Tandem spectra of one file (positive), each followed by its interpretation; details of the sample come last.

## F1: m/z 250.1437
strong (>30%): 250.1437 [C14H20NO3+ (precursor)]
medium (5-30%): 55.0547 [C4H7+] 101.0598 [C5H9O2+] 150.0914 [C9H12NO+] 155.0703 [C8H11O3+ loss of C6H9N]
weak (<5%): 132.0811 [C9H10N+] 152.0706 [C8H10NO2+ loss of C6H10O] 166.0864 [C9H12NO2+ loss of C5H8O] 197.0812 232.1544
-> Composition C14H20NO3+; not identified further. Retention time: 0.5 min.

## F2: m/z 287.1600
strong (>30%): 87.0441 [C4H7O2+] 206.1179 [C12H16NO2+ loss of CH7NO3] 224.1281 [C12H18NO3+ loss of CH5NO2] 287.1601 [C13H23N2O5+ (precursor)]
medium (5-30%): 90.9766 109.1015 [C8H13+] 131.0705 [C6H11O3+] 137.0965 [C9H13O+] 172.1332 [C9H18NO2+] 180.1385 [C11H18NO+]
-> Ion formula probably C13H23N2O5+. Retention time: 1.3 min.

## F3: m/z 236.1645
strong (>30%): 136.1123 [C9H14N+] 141.0914 [C8H13O2+ loss of C6H9N] 236.1644 [C14H22NO2+ (precursor)]
medium (5-30%): 55.0547 [C4H7+] 59.0496 [C3H7O+] 86.0964 [C5H12N+] 97.0648 [C6H9O+] 101.0599 [C5H9O2+] 173.1172 213.9226
-> Composition C14H22NO2+; not identified further. Retention time: 2.2 min.

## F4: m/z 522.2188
strong (>30%): 85.0285 [C4H5O2+] 103.0390 [C4H7O3+] 127.0392 [C6H7O3+] 145.0497 [C6H9O4+] 181.0860 [C10H13O3+]
medium (5-30%): 97.0287 [C5H5O2+] 99.0442 [C5H7O2+] 163.0600 [C6H11O5+] 199.0971 [C10H15O4+] 289.1072
-> Composition C22H36NO13+; not identified further. Retention time: 2.4 min.

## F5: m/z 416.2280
strong (>30%): 72.0812 86.0965 223.1079 271.1693 [C18H23O2+] 289.1802 [C18H25O3+] 317.1746 [C19H25O4+ loss of CH9NO4] 345.1699 [C20H25O5+ loss of H9NO3] 363.1803 [C20H27O6+ loss of 2 H2O + NH3] 381.1906 [C20H29O7+ loss of H2O + NH3]
medium (5-30%): 70.0656
-> Composition C20H34NO8+; not identified further. Retention time: 2.6 min.
